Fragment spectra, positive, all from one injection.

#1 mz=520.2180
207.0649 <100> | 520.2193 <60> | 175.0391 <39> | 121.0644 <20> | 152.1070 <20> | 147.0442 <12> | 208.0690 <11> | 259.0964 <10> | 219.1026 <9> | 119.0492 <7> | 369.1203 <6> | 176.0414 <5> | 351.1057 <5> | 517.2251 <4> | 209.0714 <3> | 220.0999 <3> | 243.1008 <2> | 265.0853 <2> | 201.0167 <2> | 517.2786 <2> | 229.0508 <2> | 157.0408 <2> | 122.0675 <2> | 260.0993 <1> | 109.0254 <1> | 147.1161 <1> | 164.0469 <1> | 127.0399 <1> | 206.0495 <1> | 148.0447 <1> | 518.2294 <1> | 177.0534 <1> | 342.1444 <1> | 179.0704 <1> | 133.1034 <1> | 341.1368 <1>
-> Likely formula C26H33NO10 ([M+H]+, ion C26H34NO10+). Class: Cinnamic acids and derivatives. (p = 0.96). Eluted at 135 s.
Possible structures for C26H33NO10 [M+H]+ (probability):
0.21 CNCCc1ccc(OC2OC(COC(=O)C=Cc3cc(OC)c(O)c(OC)c3)C(O)C(O)C2O)cc1 (in silico)
0.79 not listed
Fragment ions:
119.0492 C8H7O+
121.0644 C8H9O+
147.0442 C9H7O2+
152.1070 C9H14NO+
175.0391 C10H7O3+
207.0649 C11H11O4+
259.0964 C15H15O4+
351.1057 C17H19O8+
520.2193 C26H34NO10+ precursor

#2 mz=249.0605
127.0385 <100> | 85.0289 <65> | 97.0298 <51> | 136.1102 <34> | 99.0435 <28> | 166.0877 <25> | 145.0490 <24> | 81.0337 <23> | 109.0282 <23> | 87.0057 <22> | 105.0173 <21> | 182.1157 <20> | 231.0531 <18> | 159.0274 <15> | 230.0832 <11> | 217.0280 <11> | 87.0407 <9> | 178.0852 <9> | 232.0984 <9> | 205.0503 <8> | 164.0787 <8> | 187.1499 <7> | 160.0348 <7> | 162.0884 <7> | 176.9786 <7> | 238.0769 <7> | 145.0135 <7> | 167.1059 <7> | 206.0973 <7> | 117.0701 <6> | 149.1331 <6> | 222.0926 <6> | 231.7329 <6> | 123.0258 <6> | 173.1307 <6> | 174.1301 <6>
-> Composition C9H13O8+; not identified further. (p = 0.97). Eluted at 140 s.
Fragment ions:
81.0337 C5H5O+
85.0289 C4H5O2+
99.0435 C5H7O2+
105.0173 C3H5O4+
109.0282 C6H5O2+
127.0385 C6H7O3+
145.0135 C5H5O5+
145.0490 C6H9O4+

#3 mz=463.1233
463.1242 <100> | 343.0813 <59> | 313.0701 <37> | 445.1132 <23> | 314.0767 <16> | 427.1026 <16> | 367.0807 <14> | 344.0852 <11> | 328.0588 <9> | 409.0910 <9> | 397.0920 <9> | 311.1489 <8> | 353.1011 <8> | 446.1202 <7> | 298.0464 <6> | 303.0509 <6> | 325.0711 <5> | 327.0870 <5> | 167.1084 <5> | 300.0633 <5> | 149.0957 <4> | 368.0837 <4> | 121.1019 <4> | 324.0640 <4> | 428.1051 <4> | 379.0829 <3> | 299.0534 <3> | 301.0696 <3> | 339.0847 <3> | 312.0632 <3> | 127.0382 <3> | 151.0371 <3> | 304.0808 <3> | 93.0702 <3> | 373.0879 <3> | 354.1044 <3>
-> Composition C22H23O11+; not identified further. Class: Flavonoids. (p = 1.00). Eluted at 145 s.
Fragment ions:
93.0702 C7H9+
121.1019 C9H13+
127.0382 C6H7O3+
149.0957 C10H13O+
299.0534 C16H11O6+
301.0696 C16H13O6+
313.0701 C17H13O6+
325.0711 C18H13O6+
327.0870 C18H15O6+
339.0847 C19H15O6+
343.0813 C18H15O7+
353.1011 C20H17O6+
367.0807 C20H15O7+ loss of C2H8O4
397.0920 C21H17O8+ loss of CH6O3
409.0910 C22H17O8+ loss of 3 H2O
427.1026 C22H19O9+ loss of 2 H2O
445.1132 C22H21O10+ loss of H2O
446.1202 C22H22O10+•
463.1242 C22H23O11+ precursor

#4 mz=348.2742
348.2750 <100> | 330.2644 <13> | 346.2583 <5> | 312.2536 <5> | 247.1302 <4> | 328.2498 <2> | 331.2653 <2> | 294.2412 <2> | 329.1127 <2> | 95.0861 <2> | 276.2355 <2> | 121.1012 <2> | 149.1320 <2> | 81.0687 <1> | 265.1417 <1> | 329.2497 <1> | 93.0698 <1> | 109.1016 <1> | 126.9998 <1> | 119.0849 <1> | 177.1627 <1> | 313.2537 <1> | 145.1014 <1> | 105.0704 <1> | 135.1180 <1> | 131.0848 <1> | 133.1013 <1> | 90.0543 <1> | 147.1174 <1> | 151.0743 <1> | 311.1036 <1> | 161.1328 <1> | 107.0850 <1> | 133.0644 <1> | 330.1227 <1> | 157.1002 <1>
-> Likely formula C18H37NO5 ([M+H]+, ion C18H38NO5+). (p = 0.98). Eluted at 150 s.
Fragment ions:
90.0543 C3H8NO2+
93.0698 C7H9+
95.0861 C7H11+
105.0704 C8H9+
107.0850 C8H11+
109.1016 C8H13+
119.0849 C9H11+
121.1012 C9H13+
131.0848 C10H11+
133.0644 C9H9O+
133.1013 C10H13+
145.1014 C11H13+
147.1174 C11H15+
149.1320 C11H17+
151.0743 C9H11O2+
157.1002 C12H13+
161.1328 C12H17+
177.1627 C13H21+
294.2412 C18H32NO2+ loss of 3 H2O
312.2536 C18H34NO3+ loss of 2 H2O
330.2644 C18H36NO4+ loss of H2O
348.2750 C18H38NO5+ precursor

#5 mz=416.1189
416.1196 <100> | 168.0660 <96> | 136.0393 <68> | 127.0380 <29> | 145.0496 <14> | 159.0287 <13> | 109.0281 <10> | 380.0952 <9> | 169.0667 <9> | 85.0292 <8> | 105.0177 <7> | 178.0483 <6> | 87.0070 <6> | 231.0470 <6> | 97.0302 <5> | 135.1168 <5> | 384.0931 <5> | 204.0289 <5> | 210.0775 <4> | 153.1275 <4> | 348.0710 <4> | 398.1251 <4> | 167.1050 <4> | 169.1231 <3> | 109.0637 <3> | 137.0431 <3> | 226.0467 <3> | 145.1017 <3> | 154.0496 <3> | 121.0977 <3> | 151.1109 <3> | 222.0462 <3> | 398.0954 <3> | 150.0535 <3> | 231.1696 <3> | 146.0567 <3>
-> Likely formula C17H21NO11 ([M+H]+, ion C17H22NO11+). (p = 0.98). Eluted at 156 s.
Fragment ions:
85.0292 C4H5O2+
87.0070 C3H3O3+
105.0177 C3H5O4+
109.0281 C6H5O2+
127.0380 C6H7O3+
135.1168 C10H15+
136.0393 C7H6NO2+
145.0496 C6H9O4+
153.1275 C10H17O+
159.0287 C6H7O5+
168.0660 C8H10NO3+
204.0289 C10H6NO4+
348.0710 C16H14NO8+ loss of CH8O3
384.0931 C16H18NO10+ loss of CH4O
416.1196 C17H22NO11+ precursor

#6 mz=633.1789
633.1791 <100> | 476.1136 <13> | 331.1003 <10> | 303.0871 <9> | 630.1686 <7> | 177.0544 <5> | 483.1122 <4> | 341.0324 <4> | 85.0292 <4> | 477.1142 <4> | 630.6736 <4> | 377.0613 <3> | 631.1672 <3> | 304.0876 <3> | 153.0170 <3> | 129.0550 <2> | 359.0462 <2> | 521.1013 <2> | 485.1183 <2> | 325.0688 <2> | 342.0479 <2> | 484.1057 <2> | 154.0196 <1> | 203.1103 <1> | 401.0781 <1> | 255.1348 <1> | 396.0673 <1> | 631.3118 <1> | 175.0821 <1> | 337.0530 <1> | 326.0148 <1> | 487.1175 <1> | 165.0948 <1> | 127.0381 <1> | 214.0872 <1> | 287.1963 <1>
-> [M+Na]+ of C28H34O15: Hesperidin, COc1ccc(C2CC(=O)c3c(O)cc(OC4OC(COC5OC(C)C(O)C(O)C5O)C(O)C(O)C4O)cc3O2)cc1O, or an isomer much like it. Class: Flavonoids. (p = 0.94). Eluted at 164 s.
Possible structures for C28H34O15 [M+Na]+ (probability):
0.36 Hesperidin, COc1ccc(C2CC(=O)c3c(O)cc(OC4OC(COC5OC(C)C(O)C(O)C5O)C(O)C(O)C4O)cc3O2)cc1O
0.11 Clematin, COc1cc(C2CC(=O)c3c(O)cc(OC4OC(COC5OC(C)C(O)C(O)C5O)C(O)C(O)C4O)cc3O2)ccc1O
0.07 Neohesperidin, COc1ccc(C2CC(=O)c3c(O)cc(OC4OC(CO)C(O)C(O)C4OC4OC(C)C(O)C(O)C4O)cc3O2)cc1O
0.05 COc1cc(C2CC(=O)c3c(O)cc(OC4OC(CO)C(O)C(O)C4OC4OC(C)C(O)C(O)C4O)cc3O2)ccc1O
0.03 COc1ccc(C2CC(=O)c3c(O)cc(OC4OC(C(O)C5OC(C)C(O)C(O)C5O)C(O)C(O)C4O)cc3O2)cc1O
0.38 not listed
Fragment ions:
85.0292 C4H5O2+
127.0381 C6H7O3+
129.0550 C6H9O3+
177.0544 C10H9O3+
255.1348 C15H20NaO2+
303.0871 C16H15O6+
325.0688 C16H14NaO6+
331.1003 C12H20NaO9+
337.0530 C13H14NaO9+
341.0324 C8H14NaO13+
359.0462 C10H15O14+
377.0613 C19H14NaO7+
633.1791 C28H34NaO15+ precursor

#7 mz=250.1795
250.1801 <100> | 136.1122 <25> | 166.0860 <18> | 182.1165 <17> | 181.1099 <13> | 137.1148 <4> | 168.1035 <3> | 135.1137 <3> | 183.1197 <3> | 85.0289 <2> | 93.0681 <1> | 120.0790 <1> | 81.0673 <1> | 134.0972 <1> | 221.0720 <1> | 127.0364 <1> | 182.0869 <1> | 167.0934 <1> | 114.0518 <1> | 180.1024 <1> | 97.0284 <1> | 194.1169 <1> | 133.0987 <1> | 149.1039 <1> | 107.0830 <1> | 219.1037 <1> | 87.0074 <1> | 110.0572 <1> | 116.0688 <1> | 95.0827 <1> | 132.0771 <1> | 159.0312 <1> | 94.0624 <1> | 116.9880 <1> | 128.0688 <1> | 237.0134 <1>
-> Likely formula C15H23NO2 ([M+H]+, ion C15H24NO2+). Class: Carboxylic acids and derivatives. (p = 0.96). Eluted at 168 s.
Fragment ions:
85.0289 C4H5O2+
134.0972 C9H12N+
136.1122 C9H14N+
166.0860 C9H12NO2+ loss of C6H12
181.1099 C10H15NO2+•
182.1165 C10H16NO2+ loss of C5H8
250.1801 C15H24NO2+ precursor

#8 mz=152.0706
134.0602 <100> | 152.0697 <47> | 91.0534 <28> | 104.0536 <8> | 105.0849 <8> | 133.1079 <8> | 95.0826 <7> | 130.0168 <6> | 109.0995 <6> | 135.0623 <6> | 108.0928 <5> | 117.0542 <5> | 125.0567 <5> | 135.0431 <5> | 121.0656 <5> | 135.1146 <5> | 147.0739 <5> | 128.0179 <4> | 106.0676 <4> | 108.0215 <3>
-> Likely formula C8H9NO2 ([M+H]+, ion C8H10NO2+). (p = 0.94). Eluted at 170 s.
Possible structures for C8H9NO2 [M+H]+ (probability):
0.16 N-Methylanthranilic Acid, CNc1ccccc1C(=O)O
0.03 2-Amino-3-methylbenzoic acid, Cc1cccc(C(=O)O)c1N
0.81 not listed
Fragment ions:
91.0534 C7H7+ loss of CH3NO2
134.0602 C8H8NO+ loss of H2O
135.0431 C8H7O2+ loss of NH3
152.0697 C8H10NO2+ precursor

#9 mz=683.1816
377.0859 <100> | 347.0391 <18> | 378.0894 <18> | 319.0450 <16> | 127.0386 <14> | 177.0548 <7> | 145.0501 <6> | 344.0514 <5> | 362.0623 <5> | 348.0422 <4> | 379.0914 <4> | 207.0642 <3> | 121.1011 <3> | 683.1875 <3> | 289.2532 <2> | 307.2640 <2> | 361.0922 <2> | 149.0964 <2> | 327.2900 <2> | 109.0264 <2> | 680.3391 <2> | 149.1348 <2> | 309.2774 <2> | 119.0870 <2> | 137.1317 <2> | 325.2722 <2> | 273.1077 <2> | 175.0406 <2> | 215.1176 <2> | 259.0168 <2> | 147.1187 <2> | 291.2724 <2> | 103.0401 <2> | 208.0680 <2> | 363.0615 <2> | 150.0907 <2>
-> Likely formula C30H34O18 ([M+H]+, ion C30H35O18+). (p = 0.93). Eluted at 177 s.
Fragment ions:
127.0386 C6H7O3+
145.0501 C6H9O4+
177.0548 C10H9O3+
319.0450 C15H11O8+
347.0391 C16H11O9+
377.0859 C18H17O9+
683.1875 C30H35O18+ precursor

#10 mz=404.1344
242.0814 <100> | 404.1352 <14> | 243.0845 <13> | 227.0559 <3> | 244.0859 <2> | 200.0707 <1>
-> Likely formula C20H21NO8 ([M+H]+, ion C20H22NO8+). Class: Quinolines and derivatives. (p = 0.98). Eluted at 183 s.
Possible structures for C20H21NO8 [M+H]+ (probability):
0.15 Cn1c2ccccc2c(=O)c2c(O)cc(OC3OC(CO)C(O)C(O)C3O)cc21 (in silico)
0.08 CC1OC2=CC(=O)C=CC2=Nc2ccc(OC3OC(CO)C(O)C(O)C3O)cc21
0.77 not listed
Fragment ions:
242.0814 C14H12NO3+
404.1352 C20H22NO8+ precursor

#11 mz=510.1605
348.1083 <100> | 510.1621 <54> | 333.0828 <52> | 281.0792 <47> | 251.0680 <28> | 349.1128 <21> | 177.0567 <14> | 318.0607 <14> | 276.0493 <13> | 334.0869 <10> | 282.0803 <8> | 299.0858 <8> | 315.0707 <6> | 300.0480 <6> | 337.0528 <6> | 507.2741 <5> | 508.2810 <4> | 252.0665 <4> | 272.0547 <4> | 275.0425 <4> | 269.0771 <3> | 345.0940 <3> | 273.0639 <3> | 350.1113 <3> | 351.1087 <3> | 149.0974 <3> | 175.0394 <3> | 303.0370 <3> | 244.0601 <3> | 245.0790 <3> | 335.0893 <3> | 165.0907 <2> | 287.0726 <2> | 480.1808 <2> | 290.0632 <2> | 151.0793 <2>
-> Likely formula C23H27NO12 ([M+H]+, ion C23H28NO12+). Class: Quinolines and derivatives. (p = 0.92). Eluted at 187 s.
Fragment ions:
177.0567 C13H7N+•
276.0493 C13H10NO6+
315.0707 C13H15O9+
318.0607 C15H12NO7+
333.0828 C16H15NO7+•
348.1083 C17H18NO7+
510.1621 C23H28NO12+ precursor

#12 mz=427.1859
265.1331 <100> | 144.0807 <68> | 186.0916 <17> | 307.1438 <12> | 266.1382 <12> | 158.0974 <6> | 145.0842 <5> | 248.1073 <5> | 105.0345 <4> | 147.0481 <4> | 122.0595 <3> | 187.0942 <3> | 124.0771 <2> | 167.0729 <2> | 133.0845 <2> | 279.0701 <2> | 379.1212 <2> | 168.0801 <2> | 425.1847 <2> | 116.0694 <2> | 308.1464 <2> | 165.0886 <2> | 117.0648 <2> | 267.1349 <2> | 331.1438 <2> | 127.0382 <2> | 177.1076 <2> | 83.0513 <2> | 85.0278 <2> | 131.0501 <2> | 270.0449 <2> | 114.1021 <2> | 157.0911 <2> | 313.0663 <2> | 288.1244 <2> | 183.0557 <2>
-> Likely formula C23H26N2O6 ([M+H]+, ion C23H27N2O6+). (p = 0.93). Eluted at 188 s.
Possible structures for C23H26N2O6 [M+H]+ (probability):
0.23 O=C(NCCc1cn(C2OC(CO)C(O)C(O)C2O)c2ccccc12)c1ccccc1 (in silico)
0.77 not listed
Fragment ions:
144.0807 C10H10N+
186.0916 C12H12NO+
248.1073 C17H14NO+
265.1331 C17H17N2O+
307.1438 C19H19N2O2+

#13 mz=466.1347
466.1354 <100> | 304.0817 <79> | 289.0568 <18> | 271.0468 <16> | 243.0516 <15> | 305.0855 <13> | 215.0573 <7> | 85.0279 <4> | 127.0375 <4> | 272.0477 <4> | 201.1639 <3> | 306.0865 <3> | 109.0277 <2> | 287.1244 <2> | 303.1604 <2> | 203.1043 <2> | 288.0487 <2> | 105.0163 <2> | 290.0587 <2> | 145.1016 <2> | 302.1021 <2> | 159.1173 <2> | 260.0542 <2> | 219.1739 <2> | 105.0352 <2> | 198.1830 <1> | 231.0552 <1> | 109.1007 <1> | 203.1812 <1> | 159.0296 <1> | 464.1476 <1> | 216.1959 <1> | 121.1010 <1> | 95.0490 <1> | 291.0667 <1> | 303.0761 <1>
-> Likely formula C21H23NO11 ([M+H]+, ion C21H24NO11+). Class: Quinolines and derivatives. (p = 0.96). Eluted at 190 s.
Fragment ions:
85.0279 C4H5O2+
201.1639 C15H21+
243.0516 C13H9NO4+•
271.0468 C14H9NO5+•
289.0568 C14H11NO6+•
304.0817 C15H14NO6+
466.1354 C21H24NO11+ precursor

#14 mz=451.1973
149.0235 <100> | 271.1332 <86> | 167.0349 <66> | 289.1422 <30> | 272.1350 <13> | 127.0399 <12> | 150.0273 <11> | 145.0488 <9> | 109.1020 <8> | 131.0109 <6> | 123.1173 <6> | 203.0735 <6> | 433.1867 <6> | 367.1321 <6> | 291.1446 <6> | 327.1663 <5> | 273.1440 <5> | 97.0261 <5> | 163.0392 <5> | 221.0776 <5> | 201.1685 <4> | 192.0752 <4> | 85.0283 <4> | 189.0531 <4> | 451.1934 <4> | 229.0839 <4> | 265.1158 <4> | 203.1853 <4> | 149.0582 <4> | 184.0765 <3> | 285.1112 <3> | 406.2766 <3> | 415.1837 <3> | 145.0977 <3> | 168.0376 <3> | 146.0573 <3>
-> Composition C23H31O9+; not identified further. (p = 0.92). Eluted at 194 s.
Fragment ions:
85.0283 C4H5O2+
109.1020 C8H13+
123.1173 C9H15+
145.0488 C6H9O4+
149.0235 C8H5O3+
163.0392 C9H7O3+
271.1332 C17H19O3+
289.1422 C17H21O4+
433.1867 C23H29O8+ loss of H2O
451.1934 C23H31O9+ precursor

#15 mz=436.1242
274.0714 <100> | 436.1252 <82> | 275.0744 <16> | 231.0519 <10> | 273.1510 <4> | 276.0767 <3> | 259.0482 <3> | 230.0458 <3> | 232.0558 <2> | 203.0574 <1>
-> Likely formula C20H21NO10 ([M+H]+, ion C20H22NO10+). (p = 0.92). Eluted at 207 s.
Fragment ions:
274.0714 C14H12NO5+
436.1252 C20H22NO10+ precursor

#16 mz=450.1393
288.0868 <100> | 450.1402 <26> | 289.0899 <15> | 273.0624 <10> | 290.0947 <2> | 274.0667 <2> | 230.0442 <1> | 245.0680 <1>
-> Likely formula C21H23NO10 ([M+H]+, ion C21H24NO10+). (p = 0.93). Eluted at 209 s.
Fragment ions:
288.0868 C15H14NO5+
450.1402 C21H24NO10+ precursor

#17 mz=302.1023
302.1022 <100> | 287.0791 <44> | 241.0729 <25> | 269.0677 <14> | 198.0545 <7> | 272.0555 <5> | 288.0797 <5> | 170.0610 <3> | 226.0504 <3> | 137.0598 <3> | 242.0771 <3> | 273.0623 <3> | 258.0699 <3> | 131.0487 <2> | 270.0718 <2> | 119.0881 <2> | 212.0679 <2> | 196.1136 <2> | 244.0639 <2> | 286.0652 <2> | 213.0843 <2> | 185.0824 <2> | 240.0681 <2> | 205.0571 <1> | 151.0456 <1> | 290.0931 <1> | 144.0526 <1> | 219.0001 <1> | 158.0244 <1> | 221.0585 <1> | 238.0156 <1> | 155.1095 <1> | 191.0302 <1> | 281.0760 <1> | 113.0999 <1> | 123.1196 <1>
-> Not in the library, but it fragments like 2-hydroxy-1,3-dimethoxy-10-methylacridin-9-one (COc1cc2c(c(OC)c1O)c(=O)c1ccccc1n2C) offset by +15.9949 = +O. 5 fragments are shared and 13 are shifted. Formula C16H15NO5, [M+H]+. The formula is firmer than the structure. Eluted at 263 s.
Fragment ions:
198.0545 C12H8NO2+
226.0504 C13H8NO3+ loss of C3H8O2
241.0729 C14H11NO3+•
269.0677 C15H11NO4+•
272.0555 C14H10NO5+ loss of C2H6
287.0791 C15H13NO5+•
302.1022 C16H16NO5+ precursor

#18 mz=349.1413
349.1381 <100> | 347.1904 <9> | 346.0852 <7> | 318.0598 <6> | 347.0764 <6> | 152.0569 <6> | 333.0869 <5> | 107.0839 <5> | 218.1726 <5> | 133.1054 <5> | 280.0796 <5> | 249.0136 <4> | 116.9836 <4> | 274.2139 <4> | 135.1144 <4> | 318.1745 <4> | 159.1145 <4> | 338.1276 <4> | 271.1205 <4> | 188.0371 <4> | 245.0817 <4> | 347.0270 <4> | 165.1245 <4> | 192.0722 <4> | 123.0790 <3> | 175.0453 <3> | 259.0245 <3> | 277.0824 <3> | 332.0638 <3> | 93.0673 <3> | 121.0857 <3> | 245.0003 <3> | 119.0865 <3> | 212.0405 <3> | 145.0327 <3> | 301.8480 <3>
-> No confident match or formula. Eluted at 263 s.

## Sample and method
Organism: Citrus sinensis
Mass spectrometer: maXis 4G
Preparation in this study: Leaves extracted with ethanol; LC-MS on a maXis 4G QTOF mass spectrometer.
Extract: ethanol
Method: maXis 4G LC-MS
Material: leaf
Project: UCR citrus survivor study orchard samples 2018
